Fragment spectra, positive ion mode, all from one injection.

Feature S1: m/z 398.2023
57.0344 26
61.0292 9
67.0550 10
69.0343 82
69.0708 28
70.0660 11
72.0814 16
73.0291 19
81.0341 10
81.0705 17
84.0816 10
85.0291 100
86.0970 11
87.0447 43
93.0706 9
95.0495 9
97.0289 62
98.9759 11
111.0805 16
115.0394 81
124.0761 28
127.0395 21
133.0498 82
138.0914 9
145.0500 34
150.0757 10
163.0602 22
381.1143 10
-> The ion is C16H32NO10+. (p = 0.99). CE 27.5.
Annotated peaks: 57.0344: C3H5O+ | 61.0292: C2H5O2+ | 67.0550: C5H7+ | 69.0343: C4H5O+ | 69.0708: C5H9+ | 73.0291: C3H5O2+ | 81.0341: C5H5O+ | 81.0705: C6H9+ | 85.0291: C4H5O2+ | 87.0447: C4H7O2+ | 93.0706: C7H9+ | 95.0495: C6H7O+ | 97.0289: C5H5O2+ | 111.0805: C7H11O+ | 115.0394: C5H7O3+ | 127.0395: C6H7O3+ | 133.0498: C5H9O4+ | 145.0500: C6H9O4+ | 150.0757: C5H12NO4+ | 163.0602: C6H11O5+

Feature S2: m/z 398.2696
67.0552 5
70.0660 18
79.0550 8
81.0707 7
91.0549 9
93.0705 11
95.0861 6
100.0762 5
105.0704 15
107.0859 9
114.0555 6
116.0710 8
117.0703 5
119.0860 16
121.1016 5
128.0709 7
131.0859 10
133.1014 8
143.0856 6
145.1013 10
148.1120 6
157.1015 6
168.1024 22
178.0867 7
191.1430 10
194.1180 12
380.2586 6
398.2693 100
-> The ion is C25H36NO3+. (p = 0.99). CE 27.5.
Annotated peaks: 67.0552: C5H7+ | 70.0660: C4H8N+ | 79.0550: C6H7+ | 81.0707: C6H9+ | 91.0549: C7H7+ | 93.0705: C7H9+ | 95.0861: C7H11+ | 100.0762: C5H10NO+ | 105.0704: C8H9+ | 107.0859: C8H11+ | 114.0555: C5H8NO2+ | 116.0710: C5H10NO2+ | 117.0703: C9H9+ | 119.0860: C9H11+ | 121.1016: C9H13+ | 128.0709: C6H10NO2+ | 131.0859: C10H11+ | 133.1014: C10H13+ | 143.0856: C11H11+ | 145.1013: C11H13+ | 148.1120: C10H14N+ | 157.1015: C12H13+ | 168.1024: C9H14NO2+ | 178.0867: C10H12NO2+ | 191.1430: C13H19O+ | 194.1180: C11H16NO2+ | 380.2586: C25H34NO2+ (H2O lost) | 398.2693: precursor

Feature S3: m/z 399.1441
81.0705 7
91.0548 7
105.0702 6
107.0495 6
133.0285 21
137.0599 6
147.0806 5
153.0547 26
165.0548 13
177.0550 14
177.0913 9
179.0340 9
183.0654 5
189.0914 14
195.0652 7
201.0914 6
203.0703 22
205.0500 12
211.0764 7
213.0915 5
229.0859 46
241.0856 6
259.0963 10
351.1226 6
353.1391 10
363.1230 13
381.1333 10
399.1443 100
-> Ion C22H23O7+, likely [M+H]+ of C22H22O7; structure open. (p = 0.95). CE 27.5.
Annotated peaks: 81.0705: C6H9+ | 91.0548: C7H7+ | 105.0702: C8H9+ | 107.0495: C7H7O+ | 133.0285: C8H5O2+ | 137.0599: C8H9O2+ | 147.0806: C10H11O+ | 153.0547: C8H9O3+ | 165.0548: C9H9O3+ | 177.0550: C10H9O3+ | 177.0913: C11H13O2+ | 179.0340: C9H7O4+ | 183.0654: C9H11O4+ | 189.0914: C12H13O2+ | 195.0652: C10H11O4+ | 201.0914: C13H13O2+ (C9H10O5 lost) | 203.0703: C12H11O3+ (C10H12O4 lost) | 205.0500: C11H9O4+ (C11H14O3 lost) | 211.0764: C14H11O2+ (C8H12O5 lost) | 213.0915: C14H13O2+ (C8H10O5 lost) | 229.0859: C14H13O3+ (C8H10O4 lost) | 241.0856: C15H13O3+ (C7H10O4 lost) | 259.0963: C15H15O4+ (C7H8O3 lost) | 351.1226: C21H19O5+ (CH4O2 lost) | 353.1391: C21H21O5+ (CH2O2 lost) | 363.1230: C22H19O5+ (2 H2O lost) | 381.1333: C22H21O6+ (H2O lost) | 399.1443: precursor

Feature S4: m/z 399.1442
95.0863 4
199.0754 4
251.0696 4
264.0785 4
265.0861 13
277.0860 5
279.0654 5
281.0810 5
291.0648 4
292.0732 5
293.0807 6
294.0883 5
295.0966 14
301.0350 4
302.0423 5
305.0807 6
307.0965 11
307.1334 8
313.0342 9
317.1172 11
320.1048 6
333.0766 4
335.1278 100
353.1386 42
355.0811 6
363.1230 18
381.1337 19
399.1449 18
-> The ion is C22H23O7+. (p = 1.00). CE 27.5.
Annotated peaks: 199.0754: C13H11O2+ | 265.0861: C17H13O3+ (C5H10O4 lost) | 277.0860: C18H13O3+ (C4H10O4 lost) | 279.0654: C17H11O4+ (C5H12O3 lost) | 281.0810: C17H13O4+ (C5H10O3 lost) | 293.0807: C18H13O4+ (C4H10O3 lost) | 295.0966: C18H15O4+ (C4H8O3 lost) | 301.0350: C15H9O7+ (C7H14 lost) | 305.0807: C19H13O4+ (C3H10O3 lost) | 307.0965: C19H15O4+ (C3H8O3 lost) | 307.1334: C20H19O3+ (C2H4O4 lost) | 313.0342: C16H9O7+ (C6H14 lost) | 317.1172: C21H17O3+ (CH6O4 lost) | 333.0766: C20H13O5+ (C2H10O2 lost) | 335.1278: C21H19O4+ (CH2O2 + H2O lost) | 353.1386: C21H21O5+ (CH2O2 lost) | 355.0811: C19H15O7+ (C3H8 lost) | 363.1230: C22H19O5+ (2 H2O lost) | 381.1337: C22H21O6+ (H2O lost) | 399.1449: precursor

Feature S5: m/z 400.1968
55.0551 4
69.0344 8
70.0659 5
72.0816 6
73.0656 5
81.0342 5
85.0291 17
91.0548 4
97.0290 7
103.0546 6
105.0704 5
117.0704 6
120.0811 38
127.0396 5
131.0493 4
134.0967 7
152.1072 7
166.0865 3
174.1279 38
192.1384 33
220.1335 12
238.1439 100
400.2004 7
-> Ion C19H30NO8+, likely [M+H]+ of C19H29NO8; structure open. (p = 0.98). CE 27.5.
Annotated peaks: 55.0551: C4H7+ | 69.0344: C4H5O+ | 70.0659: C4H8N+ | 72.0816: C4H10N+ | 73.0656: C4H9O+ | 81.0342: C5H5O+ | 85.0291: C4H5O2+ | 91.0548: C7H7+ | 97.0290: C5H5O2+ | 103.0546: C8H7+ | 105.0704: C8H9+ | 117.0704: C9H9+ | 120.0811: C8H10N+ | 127.0396: C6H7O3+ | 134.0967: C9H12N+ | 152.1072: C9H14NO+ | 174.1279: C12H16N+ | 192.1384: C12H18NO+ | 220.1335: C13H18NO2+ (C6H12O6 lost) | 238.1439: C13H20NO3+ (C6H10O5 lost) | 400.2004: precursor

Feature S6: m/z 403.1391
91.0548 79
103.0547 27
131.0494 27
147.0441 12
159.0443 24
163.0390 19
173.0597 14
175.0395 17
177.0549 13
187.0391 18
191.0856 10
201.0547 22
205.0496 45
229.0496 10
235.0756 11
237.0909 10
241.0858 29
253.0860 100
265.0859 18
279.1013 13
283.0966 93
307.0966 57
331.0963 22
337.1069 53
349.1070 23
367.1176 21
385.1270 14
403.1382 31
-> Ion C21H23O8+, likely [M+H]+ of C21H22O8; structure open. (p = 0.97). CE 27.5.
Annotated peaks: 91.0548: C7H7+ | 103.0547: C8H7+ | 131.0494: C9H7O+ | 147.0441: C9H7O2+ | 159.0443: C10H7O2+ | 163.0390: C9H7O3+ | 173.0597: C11H9O2+ | 175.0395: C10H7O3+ | 177.0549: C10H9O3+ | 187.0391: C11H7O3+ | 191.0856: C15H11+ | 201.0547: C12H9O3+ | 205.0496: C11H9O4+ (C10H14O4 lost) | 229.0496: C13H9O4+ (C8H14O4 lost) | 235.0756: C16H11O2+ (C5H12O6 lost) | 237.0909: C16H13O2+ (C5H10O6 lost) | 241.0858: C15H13O3+ (C6H10O5 lost) | 253.0860: C16H13O3+ (C5H10O5 lost) | 265.0859: C17H13O3+ (C4H10O5 lost) | 279.1013: C18H15O3+ (C3H8O5 lost) | 283.0966: C17H15O4+ (C4H8O4 lost) | 307.0966: C19H15O4+ (C2H8O4 lost) | 331.0963: C21H15O4+ (H8O4 lost) | 337.1069: C20H17O5+ (CH6O3 lost) | 349.1070: C21H17O5+ (3 H2O lost) | 367.1176: C21H19O6+ (2 H2O lost) | 403.1382: precursor

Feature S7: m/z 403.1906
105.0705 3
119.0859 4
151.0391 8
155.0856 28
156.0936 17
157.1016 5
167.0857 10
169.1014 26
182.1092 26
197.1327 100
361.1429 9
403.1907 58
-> Tentative composition C26H27O4+. (p = 0.57). CE 27.5.
Annotated peaks: 119.0859: C9H11+ | 151.0391: C8H7O3+ | 155.0856: C12H11+ | 156.0936: C12H12+• | 157.1016: C12H13+ | 167.0857: C13H11+ | 169.1014: C13H13+ | 182.1092: C14H14+• | 197.1327: C15H17+ | 361.1429: C23H21O4+ (C3H6 lost) | 403.1907: precursor

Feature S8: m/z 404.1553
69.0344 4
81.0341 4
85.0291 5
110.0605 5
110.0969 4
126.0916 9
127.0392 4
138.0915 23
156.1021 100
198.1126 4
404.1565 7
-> Ion C17H26NO10+, likely [M+H]+ of C17H25NO10; structure open. (p = 0.93). CE 27.5.
Annotated peaks: 69.0344: C4H5O+ | 81.0341: C5H5O+ | 85.0291: C4H5O2+ | 110.0605: C6H8NO+ | 126.0916: C7H12NO+ | 138.0915: C8H12NO+ | 156.1021: C8H14NO2+ | 404.1565: precursor

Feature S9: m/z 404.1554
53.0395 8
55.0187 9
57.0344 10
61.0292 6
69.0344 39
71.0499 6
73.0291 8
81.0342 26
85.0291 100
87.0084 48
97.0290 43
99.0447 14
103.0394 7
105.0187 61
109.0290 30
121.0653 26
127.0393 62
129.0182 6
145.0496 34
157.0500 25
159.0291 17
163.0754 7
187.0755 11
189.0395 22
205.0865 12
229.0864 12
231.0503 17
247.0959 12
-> Ion C17H26NO10+, likely [M+NH4]+ of C17H22O10; structure open. (p = 0.98). CE 27.5.
Annotated peaks: 53.0395: C4H5+ | 55.0187: C3H3O+ | 57.0344: C3H5O+ | 61.0292: C2H5O2+ | 69.0344: C4H5O+ | 71.0499: C4H7O+ | 73.0291: C3H5O2+ | 81.0342: C5H5O+ | 85.0291: C4H5O2+ | 87.0084: C3H3O3+ | 97.0290: C5H5O2+ | 99.0447: C5H7O2+ | 103.0394: C4H7O3+ | 105.0187: C3H5O4+ | 109.0290: C6H5O2+ | 121.0653: C8H9O+ | 127.0393: C6H7O3+ | 129.0182: C5H5O4+ | 145.0496: C6H9O4+ | 157.0500: C7H9O4+ | 159.0291: C6H7O5+ | 163.0754: C10H11O2+ | 187.0755: C12H11O2+ | 189.0395: C7H9O6+ | 205.0865: C12H13O3+ (C5H13NO7 lost) | 229.0864: C14H13O3+ (C3H13NO7 lost) | 231.0503: C9H11O7+ (C8H15NO3 lost) | 247.0959: C14H15O4+ (C3H11NO6 lost)
Ranked candidates for C17H22O10 [M+NH4]+: O=C(O)CC(=O)OCC1OC(OCCc2ccc(O)cc2)C(O)C(O)C1O, p=15% | O=C(O)CC(=O)OCC1OC(Oc2ccc(CCO)cc2)C(O)C(O)C1O (in silico), p=5% | other, p=80%

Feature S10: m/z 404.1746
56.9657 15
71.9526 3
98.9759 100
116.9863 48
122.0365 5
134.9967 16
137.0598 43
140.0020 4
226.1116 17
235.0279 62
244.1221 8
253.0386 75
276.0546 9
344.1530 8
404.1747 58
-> Not annotated. CE 27.5.

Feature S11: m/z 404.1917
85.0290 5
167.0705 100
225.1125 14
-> Ion C18H30NO9+, likely [M+NH4]+ of C18H26O9; structure open. Likely class: Organooxygen compounds. (p = 0.99). CE 27.5.
Annotated peaks: 85.0290: C4H5O2+ | 167.0705: C9H11O3+ | 225.1125: C12H17O4+ (C6H13NO5 lost)
Ranked candidates for C18H26O9 [M+NH4]+: COc1cc(CCC(C)=O)cc(OC)c1OC1OC(CO)C(O)C(O)C1O (in silico), p=17% | other, p=83%

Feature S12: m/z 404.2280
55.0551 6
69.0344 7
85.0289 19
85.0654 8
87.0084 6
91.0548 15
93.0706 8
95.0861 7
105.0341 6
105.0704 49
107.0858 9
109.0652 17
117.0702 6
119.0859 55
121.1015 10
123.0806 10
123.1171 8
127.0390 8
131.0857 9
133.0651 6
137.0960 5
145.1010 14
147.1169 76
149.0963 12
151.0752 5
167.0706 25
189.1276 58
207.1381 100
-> Ion C19H34NO8+, likely [M+NH4]+ of C19H30O8; structure open. (p = 0.99). CE 27.5.
Annotated peaks: 55.0551: C4H7+ | 69.0344: C4H5O+ | 85.0289: C4H5O2+ | 85.0654: C5H9O+ | 87.0084: C3H3O3+ | 91.0548: C7H7+ | 93.0706: C7H9+ | 95.0861: C7H11+ | 105.0341: C7H5O+ | 105.0704: C8H9+ | 107.0858: C8H11+ | 109.0652: C7H9O+ | 117.0702: C9H9+ | 119.0859: C9H11+ | 121.1015: C9H13+ | 123.0806: C8H11O+ | 123.1171: C9H15+ | 127.0390: C6H7O3+ | 131.0857: C10H11+ | 133.0651: C9H9O+ | 137.0960: C9H13O+ | 145.1010: C11H13+ | 147.1169: C11H15+ | 149.0963: C10H13O+ | 151.0752: C9H11O2+ | 167.0706: C9H11O3+ | 189.1276: C13H17O+ | 207.1381: C13H19O2+ (C6H15NO6 lost)

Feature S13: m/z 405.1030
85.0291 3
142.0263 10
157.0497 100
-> Ion C16H21O12+, likely [M+H]+ of C16H20O12; structure open. (p = 0.98). CE 27.5.
Annotated peaks: 157.0497: C7H9O4+

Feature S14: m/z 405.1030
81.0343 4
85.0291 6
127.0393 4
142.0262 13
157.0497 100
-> Ion C16H21O12+, likely [M+H]+ of C16H20O12; structure open. (p = 0.98). CE 27.5.
Annotated peaks: 85.0291: C4H5O2+ | 127.0393: C6H7O3+ | 142.0262: C6H6O4+• | 157.0497: C7H9O4+

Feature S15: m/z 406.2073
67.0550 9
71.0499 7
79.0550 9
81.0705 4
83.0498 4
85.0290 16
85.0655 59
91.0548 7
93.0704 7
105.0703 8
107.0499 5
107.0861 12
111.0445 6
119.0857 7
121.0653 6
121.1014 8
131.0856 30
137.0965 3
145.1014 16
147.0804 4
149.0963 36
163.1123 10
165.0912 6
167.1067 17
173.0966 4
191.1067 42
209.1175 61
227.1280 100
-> Neutral formula C18H28O9 ([M+NH4]+); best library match 12:4+3O fatty acyl hexoside, SMILES O=C(O)CC1CCC(=O)C1CC=CCCOC1OC(CO)C(O)C(O)C1O. Isomers are not excluded. CE 27.5.
Annotated peaks: 67.0550: C5H7+ | 71.0499: C4H7O+ | 79.0550: C6H7+ | 81.0705: C6H9+ | 83.0498: C5H7O+ | 85.0290: C4H5O2+ | 85.0655: C5H9O+ | 91.0548: C7H7+ | 93.0704: C7H9+ | 105.0703: C8H9+ | 107.0499: C7H7O+ | 107.0861: C8H11+ | 111.0445: C6H7O2+ | 119.0857: C9H11+ | 121.0653: C8H9O+ | 121.1014: C9H13+ | 131.0856: C10H11+ | 137.0965: C9H13O+ | 145.1014: C11H13+ | 147.0804: C10H11O+ | 149.0963: C10H13O+ | 163.1123: C11H15O+ | 165.0912: C10H13O2+ | 167.1067: C10H15O2+ | 173.0966: C12H13O+ | 191.1067: C12H15O2+ | 209.1175: C12H17O3+ (C6H15NO6 lost) | 227.1280: C12H19O4+ (C6H13NO5 lost)

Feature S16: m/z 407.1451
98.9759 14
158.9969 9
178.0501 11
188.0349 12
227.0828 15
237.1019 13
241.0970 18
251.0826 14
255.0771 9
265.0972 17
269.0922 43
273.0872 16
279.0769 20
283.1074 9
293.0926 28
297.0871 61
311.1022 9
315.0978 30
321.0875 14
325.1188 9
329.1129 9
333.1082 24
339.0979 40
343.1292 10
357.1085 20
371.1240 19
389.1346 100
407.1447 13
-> Ion C19H23N2O8+, likely [M+H]+ of C19H22N2O8; structure open. (p = 0.93). CE 27.5.
Annotated peaks: 178.0501: C9H8NO3+ | 188.0349: C10H6NO3+ | 227.0828: C13H11N2O2+ (C6H12O6 lost) | 237.1019: C15H13N2O+ (C4H10O7 lost) | 241.0970: C14H13N2O2+ (C5H10O6 lost) | 255.0771: C14H11N2O3+ (C5H12O5 lost) | 265.0972: C16H13N2O2+ (C3H10O6 lost) | 269.0922: C15H13N2O3+ (C4H10O5 lost) | 273.0872: C14H13N2O4+ (C5H10O4 lost) | 279.0769: C16H11N2O3+ (C3H12O5 lost) | 283.1074: C16H15N2O3+ (C3H8O5 lost) | 293.0926: C17H13N2O3+ (C2H10O5 lost) | 297.0871: C16H13N2O4+ (C3H10O4 lost) | 311.1022: C17H15N2O4+ (C2H8O4 lost) | 315.0978: C16H15N2O5+ (C3H8O3 lost) | 321.0875: C18H13N2O4+ (CH10O4 lost) | 325.1188: C18H17N2O4+ (CH6O4 lost) | 329.1129: C17H17N2O5+ (C2H6O3 lost) | 333.1082: C16H17N2O6+ (C3H6O2 lost) | 339.0979: C18H15N2O5+ (CH8O3 lost) | 343.1292: C18H19N2O5+ (CH2O2 + H2O lost) | 357.1085: C18H17N2O6+ (CH6O2 lost) | 371.1240: C19H19N2O6+ (2 H2O lost) | 389.1346: C19H21N2O7+ (H2O lost) | 407.1447: precursor

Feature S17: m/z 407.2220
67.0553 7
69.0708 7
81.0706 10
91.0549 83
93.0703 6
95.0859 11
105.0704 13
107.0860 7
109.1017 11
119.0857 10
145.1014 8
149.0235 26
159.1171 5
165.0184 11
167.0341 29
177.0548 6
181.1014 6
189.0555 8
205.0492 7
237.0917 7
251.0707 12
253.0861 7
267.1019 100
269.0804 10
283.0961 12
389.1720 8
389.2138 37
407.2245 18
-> The ion is C26H31O4+. (p = 1.00). CE 27.5.
Annotated peaks: 67.0553: C5H7+ | 69.0708: C5H9+ | 81.0706: C6H9+ | 91.0549: C7H7+ | 93.0703: C7H9+ | 95.0859: C7H11+ | 105.0704: C8H9+ | 107.0860: C8H11+ | 109.1017: C8H13+ | 119.0857: C9H11+ | 145.1014: C11H13+ | 149.0235: C8H5O3+ | 159.1171: C12H15+ | 165.0184: C8H5O4+ | 167.0341: C8H7O4+ | 177.0548: C10H9O3+ | 181.1014: C14H13+ | 189.0555: C11H9O3+ | 205.0492: C11H9O4+ | 237.0917: C16H13O2+ (C10H18O2 lost) | 251.0707: C16H11O3+ (C10H20O lost) | 253.0861: C16H13O3+ (C10H18O lost) | 267.1019: C17H15O3+ (C9H16O lost) | 269.0804: C16H13O4+ (C10H18 lost) | 283.0961: C17H15O4+ (C9H16 lost) | 407.2245: precursor

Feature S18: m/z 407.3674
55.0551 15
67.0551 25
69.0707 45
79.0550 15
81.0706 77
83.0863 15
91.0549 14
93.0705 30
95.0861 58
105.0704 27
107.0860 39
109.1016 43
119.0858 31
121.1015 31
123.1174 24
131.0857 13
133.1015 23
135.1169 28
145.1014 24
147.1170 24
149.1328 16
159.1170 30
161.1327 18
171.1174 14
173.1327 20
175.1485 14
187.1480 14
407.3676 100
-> The ion is C30H47+. (p = 0.97). CE 27.5.
Annotated peaks: 55.0551: C4H7+ | 67.0551: C5H7+ | 69.0707: C5H9+ | 79.0550: C6H7+ | 81.0706: C6H9+ | 83.0863: C6H11+ | 91.0549: C7H7+ | 93.0705: C7H9+ | 95.0861: C7H11+ | 105.0704: C8H9+ | 107.0860: C8H11+ | 109.1016: C8H13+ | 119.0858: C9H11+ | 121.1015: C9H13+ | 123.1174: C9H15+ | 131.0857: C10H11+ | 133.1015: C10H13+ | 135.1169: C10H15+ | 145.1014: C11H13+ | 147.1170: C11H15+ | 149.1328: C11H17+ | 159.1170: C12H15+ | 161.1327: C12H17+ | 171.1174: C13H15+ | 173.1327: C13H17+ | 175.1485: C13H19+ | 187.1480: C14H19+ | 407.3676: precursor

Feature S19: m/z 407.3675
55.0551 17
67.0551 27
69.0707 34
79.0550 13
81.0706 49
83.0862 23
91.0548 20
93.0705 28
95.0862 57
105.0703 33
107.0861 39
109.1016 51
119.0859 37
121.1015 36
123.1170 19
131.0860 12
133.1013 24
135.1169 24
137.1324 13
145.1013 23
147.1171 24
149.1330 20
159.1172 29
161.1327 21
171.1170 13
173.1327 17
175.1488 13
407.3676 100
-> The ion is C30H47+. (p = 0.97). CE 27.5.
Annotated peaks: 55.0551: C4H7+ | 67.0551: C5H7+ | 69.0707: C5H9+ | 79.0550: C6H7+ | 81.0706: C6H9+ | 83.0862: C6H11+ | 91.0548: C7H7+ | 93.0705: C7H9+ | 95.0862: C7H11+ | 105.0703: C8H9+ | 107.0861: C8H11+ | 109.1016: C8H13+ | 119.0859: C9H11+ | 121.1015: C9H13+ | 123.1170: C9H15+ | 131.0860: C10H11+ | 133.1013: C10H13+ | 135.1169: C10H15+ | 137.1324: C10H17+ | 145.1013: C11H13+ | 147.1171: C11H15+ | 149.1330: C11H17+ | 159.1172: C12H15+ | 161.1327: C12H17+ | 171.1170: C13H15+ | 173.1327: C13H17+ | 175.1488: C13H19+ | 407.3676: precursor

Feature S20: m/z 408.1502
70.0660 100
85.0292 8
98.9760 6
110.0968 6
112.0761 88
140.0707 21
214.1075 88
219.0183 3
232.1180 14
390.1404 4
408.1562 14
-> Ion C16H26NO11+, likely [M+H]+ of C16H25NO11; structure open. Likely class: Carboxylic acids and derivatives. (p = 0.92). CE 27.5.
Annotated peaks: 70.0660: C4H8N+ | 85.0292: C4H5O2+ | 110.0968: C7H12N+ | 112.0761: C6H10NO+ | 140.0707: C7H10NO2+ | 214.1075: C10H16NO4+ (C6H10O7 lost) | 232.1180: C10H18NO5+ (C6H8O6 lost)

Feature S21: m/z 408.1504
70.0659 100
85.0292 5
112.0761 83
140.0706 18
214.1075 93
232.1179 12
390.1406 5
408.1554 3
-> Ion C16H26NO11+, likely [M+H]+ of C16H25NO11; structure open. Likely class: Carboxylic acids and derivatives. (p = 0.93). CE 27.5.
Annotated peaks: 70.0659: C4H8N+ | 85.0292: C4H5O2+ | 112.0761: C6H10NO+ | 140.0706: C7H10NO2+ | 214.1075: C10H16NO4+ (C6H10O7 lost) | 232.1179: C10H18NO5+ (C6H8O6 lost) | 390.1406: C16H24NO10+ (H2O lost) | 408.1554: precursor

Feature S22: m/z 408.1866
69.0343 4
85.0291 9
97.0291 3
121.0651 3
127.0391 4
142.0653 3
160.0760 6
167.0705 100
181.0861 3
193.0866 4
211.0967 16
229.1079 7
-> Ion C17H30NO10+, likely [M+NH4]+ of C17H26O10; structure open. (p = 0.94). CE 27.5.
Annotated peaks: 69.0343: C4H5O+ | 85.0291: C4H5O2+ | 160.0760: C10H10NO+ | 167.0705: C9H11O3+ | 193.0866: C11H13O3+ | 211.0967: C11H15O4+ (C6H15NO6 lost) | 229.1079: C11H17O5+ (C6H13NO5 lost)
Ranked candidates for C17H26O10 [M+NH4]+: COc1cc(CC(O)CO)cc(OC)c1OC1OC(CO)C(O)C(O)C1O, p=52% | Todatriol glucoside, COc1cc(CC(O)COC2OC(CO)C(O)C(O)C2O)cc(O)c1OC, p=10% | COc1cc(CC(O)COC2OC(CO)C(O)C(O)C2O)cc(OC)c1O, p=6% | other, p=32%

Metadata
Species named by the depositors: Amorpha fruticosa
MS platform: Q Exactive
Project: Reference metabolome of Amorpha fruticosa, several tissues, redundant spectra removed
